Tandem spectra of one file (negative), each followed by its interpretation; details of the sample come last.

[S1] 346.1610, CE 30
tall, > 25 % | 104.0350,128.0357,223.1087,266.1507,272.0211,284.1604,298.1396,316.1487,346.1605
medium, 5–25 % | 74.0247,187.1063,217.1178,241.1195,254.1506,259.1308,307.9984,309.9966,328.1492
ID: Ion C14H24N3O7-, likely [M-H]- of C14H25N3O7; structure open. Confidence 0.97. RT = 139 s.
Peak formulas, by exact mass: 74.0247 C2H4NO2- | 104.0350 C3H6NO3- | 128.0357 C5H6NO3- | 223.1087 C11H15N2O3- | 241.1195 C11H17N2O4- | 254.1506 C12H20N3O3- (C2H4O4 lost) | 266.1507 C13H20N3O3- (CH4O4 lost) | 284.1604 C13H22N3O4- (CH2O3 lost) | 298.1396 C13H20N3O5- (CH4O2 lost) | 346.1605 C14H24N3O7- precursor

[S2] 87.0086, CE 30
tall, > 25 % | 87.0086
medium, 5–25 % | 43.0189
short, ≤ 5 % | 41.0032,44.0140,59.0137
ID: The ion is C3H3O3-. Confidence 1.00. RT = 138 s.
Peak formulas, by exact mass: 41.0032 C2HO- (CH2O2 lost) | 43.0189 C2H3O- (CO2 lost) | 59.0137 C2H3O2- (CO lost) | 87.0086 C3H3O3- precursor

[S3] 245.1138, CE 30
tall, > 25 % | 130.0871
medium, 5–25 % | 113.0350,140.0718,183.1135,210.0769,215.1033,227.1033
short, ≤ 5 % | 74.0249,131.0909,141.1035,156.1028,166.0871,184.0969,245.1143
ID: Ion C10H17N2O5-, likely [M-H]- of C10H18N2O5; structure open. Confidence 0.99. RT = 138 s.
Peak formulas, by exact mass: 113.0350 C4H5N2O2- | 130.0871 C6H12NO2- | 140.0718 C7H10NO2- | 156.1028 C8H14NO2- (C2H3NO3 lost) | 183.1135 C9H15N2O2- (CH2O3 lost) | 210.0769 C10H12NO4- (H2O + NH3 lost) | 215.1033 C9H15N2O4- (CH2O lost) | 227.1033 C10H15N2O4- (H2O lost) | 245.1143 C10H17N2O5- precursor
Possible structures for C10H18N2O5 [M-H]- (probability): aspartylleucine, CC(C)CC(NC(=O)C(N)CC(=O)O)C(=O)O 16% | Asp-Ile, CCC(C)C(NC(=O)C(N)CC(=O)O)C(=O)O 14% | something else 70%

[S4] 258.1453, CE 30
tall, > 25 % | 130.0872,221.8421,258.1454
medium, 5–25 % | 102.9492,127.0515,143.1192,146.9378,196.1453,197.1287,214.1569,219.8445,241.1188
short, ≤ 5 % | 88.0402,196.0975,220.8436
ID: Ion C11H20N3O4-, likely [M-H]- of C11H21N3O4; structure open. Confidence 1.00. RT = 138 s.
Peak formulas, by exact mass: 88.0402 C3H6NO2- | 127.0515 C5H7N2O2- | 130.0872 C6H12NO2- | 143.1192 C7H15N2O- | 196.0975 C10H14NO3- (CH6N2O lost) | 196.1453 C10H18N3O- (CH2O3 lost) | 197.1287 C10H17N2O2- (CH3NO2 lost) | 241.1188 C11H17N2O4- (NH3 lost) | 258.1454 C11H20N3O4- precursor

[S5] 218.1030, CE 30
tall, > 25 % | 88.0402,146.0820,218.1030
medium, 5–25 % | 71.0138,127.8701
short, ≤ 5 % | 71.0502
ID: Best structure, with high confidence: pantothenic acid, CC(C)(CO)C(O)C(=O)NCCC(=O)O (C9H17NO5, [M-H]-). Confidence 0.97. RT = 138 s.
Peak formulas, by exact mass: 71.0138 C3H3O2- | 88.0402 C3H6NO2- | 146.0820 C6H12NO3- (C3H4O2 lost) | 218.1030 C9H16NO5- precursor
Possible structures for C9H17NO5 [M-H]- (probability): pantothenic acid, CC(C)(CO)C(O)C(=O)NCCC(=O)O 97% | something else 3%

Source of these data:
Organism or sample type: Mus musculus
Acquired on: Thermo Orbitrap Exploris 120
Preparation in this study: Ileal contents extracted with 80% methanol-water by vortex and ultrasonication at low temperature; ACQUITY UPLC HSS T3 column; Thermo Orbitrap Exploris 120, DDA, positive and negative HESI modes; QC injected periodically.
Run details: treatment: sodium fluoride (gavage); time: 8 weeks; dose: 24 mg/kg; extract: 80% methanol-water; material: ileal contents; strain: C57BL/6J
Project: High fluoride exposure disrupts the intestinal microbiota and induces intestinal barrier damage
